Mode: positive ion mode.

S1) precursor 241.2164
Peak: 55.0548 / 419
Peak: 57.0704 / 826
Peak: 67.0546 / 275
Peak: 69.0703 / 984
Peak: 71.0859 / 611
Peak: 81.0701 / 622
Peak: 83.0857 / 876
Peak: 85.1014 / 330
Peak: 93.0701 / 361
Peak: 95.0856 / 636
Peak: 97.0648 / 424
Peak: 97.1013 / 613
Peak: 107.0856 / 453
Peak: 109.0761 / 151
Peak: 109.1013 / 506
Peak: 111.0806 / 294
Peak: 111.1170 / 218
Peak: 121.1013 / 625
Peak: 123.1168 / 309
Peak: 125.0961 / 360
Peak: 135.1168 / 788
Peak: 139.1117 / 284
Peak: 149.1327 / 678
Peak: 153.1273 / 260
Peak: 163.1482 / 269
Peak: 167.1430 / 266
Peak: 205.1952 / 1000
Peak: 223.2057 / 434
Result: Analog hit: 16-hydroxypalmitic acid | O=C(O)CCCCCCCCCCCCCCCO | [M+H-H2O]+ | delta -14.0157 | -CH2. Ion formula C15H29O2+. Observed at 11.6 min.
Fragment ions: 55.0548: C4H7+; 57.0704: C4H9+; 67.0546: C5H7+; 69.0703: C5H9+; 71.0859: C5H11+; 81.0701: C6H9+; 83.0857: C6H11+; 85.1014: C6H13+; 93.0701: C7H9+; 95.0856: C7H11+; 97.0648: C6H9O+; 97.1013: C7H13+; 107.0856: C8H11+; 109.1013: C8H13+; 111.0806: C7H11O+; 111.1170: C8H15+; 121.1013: C9H13+; 123.1168: C9H15+; 125.0961: C8H13O+; 139.1117: C9H15O+; 153.1273: C10H17O+; 163.1482: C12H19+; 167.1430: C11H19O+; 205.1952: C15H25+; 223.2057: C15H27O+

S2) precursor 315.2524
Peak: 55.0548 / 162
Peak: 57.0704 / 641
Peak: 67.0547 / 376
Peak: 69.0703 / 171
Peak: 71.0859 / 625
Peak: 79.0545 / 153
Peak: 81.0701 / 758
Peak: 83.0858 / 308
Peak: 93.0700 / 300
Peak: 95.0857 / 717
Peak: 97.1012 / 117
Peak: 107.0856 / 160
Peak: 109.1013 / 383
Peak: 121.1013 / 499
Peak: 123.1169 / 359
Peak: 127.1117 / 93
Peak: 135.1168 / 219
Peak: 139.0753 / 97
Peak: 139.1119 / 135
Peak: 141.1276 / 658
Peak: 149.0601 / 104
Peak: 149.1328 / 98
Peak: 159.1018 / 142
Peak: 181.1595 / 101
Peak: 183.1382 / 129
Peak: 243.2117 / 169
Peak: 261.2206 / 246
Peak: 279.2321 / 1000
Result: Level 3: C18H34O4 | [M+H]+ | 8-hydroxy-8-(3-octyloxiran-2-yl)octanoic acid or isomer | CCCCCCCCC1OC1C(O)CCCCCCC(=O)O. (Organic acids and derivatives > Hydroxy acids and derivatives). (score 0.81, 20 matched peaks). Observed at 11.6 min.
Fragment ions: 55.0548: C4H7+; 57.0704: C4H9+; 67.0547: C5H7+; 69.0703: C5H9+; 71.0859: C5H11+; 81.0701: C6H9+; 83.0858: C6H11+; 93.0700: C7H9+; 95.0857: C7H11+; 107.0856: C8H11+; 109.1013: C8H13+; 121.1013: C9H13+; 123.1169: C9H15+; 135.1168: C10H15+; 141.1276: C9H17O+; 261.2206: C18H29O+; 279.2321: C18H31O2+

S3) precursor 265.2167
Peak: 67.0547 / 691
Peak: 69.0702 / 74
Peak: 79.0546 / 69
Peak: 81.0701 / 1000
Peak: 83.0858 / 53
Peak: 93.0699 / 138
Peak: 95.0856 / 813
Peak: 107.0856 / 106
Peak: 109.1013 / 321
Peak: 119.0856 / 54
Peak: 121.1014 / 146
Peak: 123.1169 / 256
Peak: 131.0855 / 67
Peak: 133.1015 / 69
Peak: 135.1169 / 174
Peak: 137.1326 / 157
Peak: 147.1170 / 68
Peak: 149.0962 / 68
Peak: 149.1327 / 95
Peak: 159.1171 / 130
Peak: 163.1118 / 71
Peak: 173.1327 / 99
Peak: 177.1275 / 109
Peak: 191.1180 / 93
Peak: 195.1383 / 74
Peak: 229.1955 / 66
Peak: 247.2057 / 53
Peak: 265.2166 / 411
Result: The ion is C17H29O2+. Observed at 11.6 min.
Fragment ions: 67.0547: C5H7+; 69.0702: C5H9+; 79.0546: C6H7+; 81.0701: C6H9+; 83.0858: C6H11+; 93.0699: C7H9+; 95.0856: C7H11+; 107.0856: C8H11+; 109.1013: C8H13+; 119.0856: C9H11+; 121.1014: C9H13+; 123.1169: C9H15+; 131.0855: C10H11+; 133.1015: C10H13+; 135.1169: C10H15+; 137.1326: C10H17+; 147.1170: C11H15+; 149.0962: C10H13O+; 149.1327: C11H17+; 163.1118: C11H15O+; 177.1275: C12H17O+; 195.1383: C12H19O2+; 229.1955: C17H25+; 247.2057: C17H27O+; 265.2166: C17H29O2+ precursor

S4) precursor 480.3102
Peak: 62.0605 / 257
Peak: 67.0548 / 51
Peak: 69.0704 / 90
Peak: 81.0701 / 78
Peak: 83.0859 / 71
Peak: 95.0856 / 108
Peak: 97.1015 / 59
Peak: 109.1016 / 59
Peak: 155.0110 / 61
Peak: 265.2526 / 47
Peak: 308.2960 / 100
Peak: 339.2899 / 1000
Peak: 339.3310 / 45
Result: Fragments are those of a lysophosphatidylethanolamine. Mass fits LPE 18:1, C23H46NO7P, as [M+H]+. Observed at 11.7 min.
Fragment ions: 62.0605: C2H8NO+; 67.0548: C5H7+; 69.0704: C5H9+; 81.0701: C6H9+; 83.0859: C6H11+; 95.0856: C7H11+; 97.1015: C7H13+; 109.1016: C8H13+; 155.0110: C3H8O5P+; 265.2526: C18H33O+; 308.2960: C20H38NO+; 339.2899: C21H39O3+

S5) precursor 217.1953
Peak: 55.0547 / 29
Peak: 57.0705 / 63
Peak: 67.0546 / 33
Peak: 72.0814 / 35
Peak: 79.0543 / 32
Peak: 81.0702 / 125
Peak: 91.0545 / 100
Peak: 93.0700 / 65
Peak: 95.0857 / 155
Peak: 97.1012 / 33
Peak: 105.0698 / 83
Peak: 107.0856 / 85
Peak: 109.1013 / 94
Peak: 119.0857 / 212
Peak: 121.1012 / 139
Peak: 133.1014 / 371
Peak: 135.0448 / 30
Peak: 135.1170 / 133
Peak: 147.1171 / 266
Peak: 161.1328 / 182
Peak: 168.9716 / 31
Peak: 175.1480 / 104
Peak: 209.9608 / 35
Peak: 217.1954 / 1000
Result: The ion is C16H25+. Observed at 11.7 min.
Fragment ions: 55.0547: C4H7+; 57.0705: C4H9+; 67.0546: C5H7+; 79.0543: C6H7+; 81.0702: C6H9+; 91.0545: C7H7+; 93.0700: C7H9+; 95.0857: C7H11+; 97.1012: C7H13+; 105.0698: C8H9+; 107.0856: C8H11+; 109.1013: C8H13+; 119.0857: C9H11+; 121.1012: C9H13+; 133.1014: C10H13+; 135.1170: C10H15+; 147.1171: C11H15+; 161.1328: C12H17+; 175.1480: C13H19+; 217.1954: C16H25+ precursor

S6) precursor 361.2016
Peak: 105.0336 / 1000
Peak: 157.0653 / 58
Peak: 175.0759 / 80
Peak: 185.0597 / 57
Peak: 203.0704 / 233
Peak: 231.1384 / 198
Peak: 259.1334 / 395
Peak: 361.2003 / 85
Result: The ion is C21H29O5+. Observed at 11.7 min.
Fragment ions: 105.0336: C7H5O+; 157.0653: C11H9O+; 175.0759: C11H11O2+; 185.0597: C12H9O2+; 203.0704: C12H11O3+; 231.1384: C15H19O2+; 259.1334: C16H19O3+; 361.2003: C21H29O5+ precursor

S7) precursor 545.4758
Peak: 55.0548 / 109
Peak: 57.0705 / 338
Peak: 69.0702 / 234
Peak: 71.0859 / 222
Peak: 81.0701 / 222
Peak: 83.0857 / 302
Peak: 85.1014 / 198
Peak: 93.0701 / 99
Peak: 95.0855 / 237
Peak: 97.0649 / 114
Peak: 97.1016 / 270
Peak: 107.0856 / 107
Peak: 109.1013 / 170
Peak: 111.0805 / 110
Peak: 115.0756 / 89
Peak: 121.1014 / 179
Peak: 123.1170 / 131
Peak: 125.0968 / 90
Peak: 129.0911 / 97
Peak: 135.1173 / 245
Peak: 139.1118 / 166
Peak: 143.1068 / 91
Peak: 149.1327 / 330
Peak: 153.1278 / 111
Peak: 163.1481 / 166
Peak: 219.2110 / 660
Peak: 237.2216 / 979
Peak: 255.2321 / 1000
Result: The ion is C32H65O6+. Likely class: Fatty Acyls. Observed at 11.7 min.
Fragment ions: 55.0548: C4H7+; 57.0705: C4H9+; 69.0702: C5H9+; 71.0859: C5H11+; 81.0701: C6H9+; 83.0857: C6H11+; 85.1014: C6H13+; 93.0701: C7H9+; 95.0855: C7H11+; 97.0649: C6H9O+; 97.1016: C7H13+; 107.0856: C8H11+; 109.1013: C8H13+; 111.0805: C7H11O+; 115.0756: C6H11O2+; 121.1014: C9H13+; 123.1170: C9H15+; 125.0968: C8H13O+; 129.0911: C7H13O2+; 135.1173: C10H15+; 139.1118: C9H15O+; 143.1068: C8H15O2+; 149.1327: C11H17+; 153.1278: C10H17O+; 163.1481: C12H19+; 219.2110: C16H27+; 237.2216: C16H29O+; 255.2321: C16H31O2+

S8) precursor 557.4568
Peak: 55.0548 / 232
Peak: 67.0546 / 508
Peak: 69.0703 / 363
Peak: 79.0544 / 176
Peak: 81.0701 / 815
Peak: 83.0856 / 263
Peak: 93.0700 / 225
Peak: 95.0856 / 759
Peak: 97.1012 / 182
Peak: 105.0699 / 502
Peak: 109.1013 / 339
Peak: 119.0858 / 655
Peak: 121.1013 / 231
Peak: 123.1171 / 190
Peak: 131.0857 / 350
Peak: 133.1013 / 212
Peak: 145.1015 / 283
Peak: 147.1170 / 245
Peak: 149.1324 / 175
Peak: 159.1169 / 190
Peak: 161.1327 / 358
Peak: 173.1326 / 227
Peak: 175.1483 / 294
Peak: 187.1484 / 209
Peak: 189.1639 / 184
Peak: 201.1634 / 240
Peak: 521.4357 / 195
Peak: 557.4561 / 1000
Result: Level 3: related to DG 36:6, with -C3H4O (-56.0262 Da). So [M+H]+ of C36H60O4. Treat the relationship as a lead only. Observed at 11.8 min.
Fragment ions: 55.0548: C4H7+; 67.0546: C5H7+; 69.0703: C5H9+; 79.0544: C6H7+; 81.0701: C6H9+; 83.0856: C6H11+; 93.0700: C7H9+; 95.0856: C7H11+; 97.1012: C7H13+; 105.0699: C8H9+; 109.1013: C8H13+; 119.0858: C9H11+; 121.1013: C9H13+; 123.1171: C9H15+; 131.0857: C10H11+; 133.1013: C10H13+; 145.1015: C11H13+; 147.1170: C11H15+; 149.1324: C11H17+; 159.1169: C12H15+; 161.1327: C12H17+; 173.1326: C13H17+; 175.1483: C13H19+; 187.1484: C14H19+; 189.1639: C14H21+; 201.1634: C15H21+; 557.4561: C36H61O4+ precursor

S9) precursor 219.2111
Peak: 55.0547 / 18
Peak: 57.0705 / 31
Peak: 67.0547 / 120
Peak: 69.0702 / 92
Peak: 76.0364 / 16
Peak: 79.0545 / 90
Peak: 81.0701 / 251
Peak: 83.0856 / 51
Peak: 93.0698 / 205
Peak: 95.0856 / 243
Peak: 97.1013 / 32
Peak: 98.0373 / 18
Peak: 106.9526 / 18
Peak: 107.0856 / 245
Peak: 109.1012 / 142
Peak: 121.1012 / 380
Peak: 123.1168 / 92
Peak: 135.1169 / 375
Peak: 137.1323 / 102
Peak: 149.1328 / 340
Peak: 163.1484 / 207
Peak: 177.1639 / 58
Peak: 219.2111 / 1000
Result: The ion is C16H27+. Observed at 11.8 min.
Fragment ions: 55.0547: C4H7+; 57.0705: C4H9+; 67.0547: C5H7+; 69.0702: C5H9+; 79.0545: C6H7+; 81.0701: C6H9+; 83.0856: C6H11+; 93.0698: C7H9+; 95.0856: C7H11+; 97.1013: C7H13+; 107.0856: C8H11+; 109.1012: C8H13+; 121.1012: C9H13+; 123.1168: C9H15+; 135.1169: C10H15+; 137.1323: C10H17+; 149.1328: C11H17+; 163.1484: C12H19+; 177.1639: C13H21+; 219.2111: C16H27+ precursor

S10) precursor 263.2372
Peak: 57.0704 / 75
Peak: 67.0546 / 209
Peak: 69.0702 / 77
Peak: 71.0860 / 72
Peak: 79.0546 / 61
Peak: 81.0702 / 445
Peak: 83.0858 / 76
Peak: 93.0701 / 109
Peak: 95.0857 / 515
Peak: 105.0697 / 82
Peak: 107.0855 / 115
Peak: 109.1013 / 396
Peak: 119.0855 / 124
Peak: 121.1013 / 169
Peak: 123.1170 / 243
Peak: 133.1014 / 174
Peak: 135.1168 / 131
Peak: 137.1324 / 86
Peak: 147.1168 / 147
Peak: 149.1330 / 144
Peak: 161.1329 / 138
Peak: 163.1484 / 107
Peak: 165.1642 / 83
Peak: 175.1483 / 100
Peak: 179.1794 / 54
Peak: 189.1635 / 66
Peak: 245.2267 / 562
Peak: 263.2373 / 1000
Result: The ion is C18H31O+. Likely class: Fatty Acyls. Observed at 11.9 min.
Fragment ions: 57.0704: C4H9+; 67.0546: C5H7+; 69.0702: C5H9+; 71.0860: C5H11+; 79.0546: C6H7+; 81.0702: C6H9+; 83.0858: C6H11+; 93.0701: C7H9+; 95.0857: C7H11+; 105.0697: C8H9+; 107.0855: C8H11+; 109.1013: C8H13+; 119.0855: C9H11+; 121.1013: C9H13+; 123.1170: C9H15+; 133.1014: C10H13+; 135.1168: C10H15+; 137.1324: C10H17+; 147.1168: C11H15+; 149.1330: C11H17+; 161.1329: C12H17+; 163.1484: C12H19+; 165.1642: C12H21+; 175.1483: C13H19+; 179.1794: C13H23+; 189.1635: C14H21+; 245.2267: C18H29+; 263.2373: C18H31O+ precursor

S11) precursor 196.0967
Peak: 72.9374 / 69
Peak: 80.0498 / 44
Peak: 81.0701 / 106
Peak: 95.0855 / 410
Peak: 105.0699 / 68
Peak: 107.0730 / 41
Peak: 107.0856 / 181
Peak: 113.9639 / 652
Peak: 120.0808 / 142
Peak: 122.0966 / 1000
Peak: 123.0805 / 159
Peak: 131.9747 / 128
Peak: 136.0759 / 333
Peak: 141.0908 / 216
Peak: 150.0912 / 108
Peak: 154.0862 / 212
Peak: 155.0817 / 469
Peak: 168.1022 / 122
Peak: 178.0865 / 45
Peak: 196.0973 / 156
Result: The ion is C10H14NO3+. Observed at 12.0 min.
Fragment ions: 80.0498: C5H6N+; 81.0701: C6H9+; 95.0855: C7H11+; 105.0699: C8H9+; 107.0856: C8H11+; 120.0808: C8H10N+; 122.0966: C8H12N+; 123.0805: C8H11O+; 136.0759: C8H10NO+; 141.0908: C8H13O2+; 150.0912: C9H12NO+; 154.0862: C8H12NO2+; 168.1022: C9H14NO2+; 178.0865: C10H12NO2+; 196.0973: C10H14NO3+ precursor
Structure candidates for C10H15NO4 [M+H-H2O]+, most likely first: 0.30 kainic acid, C=C(C)C1CNC(C(=O)O)C1CC(=O)O; 0.70 none of these

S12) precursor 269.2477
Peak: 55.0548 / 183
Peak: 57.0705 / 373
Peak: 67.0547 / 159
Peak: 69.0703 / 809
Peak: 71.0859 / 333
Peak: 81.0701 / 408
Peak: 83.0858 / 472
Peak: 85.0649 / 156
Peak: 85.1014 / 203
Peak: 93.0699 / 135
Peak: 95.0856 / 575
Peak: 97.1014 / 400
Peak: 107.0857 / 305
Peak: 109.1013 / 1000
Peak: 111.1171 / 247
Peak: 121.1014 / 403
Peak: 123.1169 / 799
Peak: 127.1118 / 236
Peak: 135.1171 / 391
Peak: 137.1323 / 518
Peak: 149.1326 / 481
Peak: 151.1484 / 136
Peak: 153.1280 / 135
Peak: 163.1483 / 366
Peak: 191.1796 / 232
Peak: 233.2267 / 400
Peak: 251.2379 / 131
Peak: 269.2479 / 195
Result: Likely formula C17H32O2 ([M+H]+, ion C17H33O2+). Observed at 12.0 min.
Fragment ions: 55.0548: C4H7+; 57.0705: C4H9+; 67.0547: C5H7+; 69.0703: C5H9+; 71.0859: C5H11+; 81.0701: C6H9+; 83.0858: C6H11+; 85.0649: C5H9O+; 85.1014: C6H13+; 93.0699: C7H9+; 95.0856: C7H11+; 97.1014: C7H13+; 107.0857: C8H11+; 109.1013: C8H13+; 111.1171: C8H15+; 121.1014: C9H13+; 123.1169: C9H15+; 127.1118: C8H15O+; 135.1171: C10H15+; 137.1323: C10H17+; 151.1484: C11H19+; 153.1280: C10H17O+; 191.1796: C14H23+; 233.2267: C17H29+; 251.2379: C17H31O+; 269.2479: C17H33O2+ precursor
Structure candidates for C17H32O2 [M+H]+, most likely first: 0.16 CC(O)CC1C(C)(O)CCC2C(C)(C)CCCC21C; 0.84 none of these

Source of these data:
Source given for the study: 818|Bacteroides thetaiotaomicron
Instrument: Q Exactive
Method: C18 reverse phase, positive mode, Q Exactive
Extract: C18 SPE, methanol-water (1:1)
Time: 0 h
Treatment: Beef extract
Medium: PSB
Data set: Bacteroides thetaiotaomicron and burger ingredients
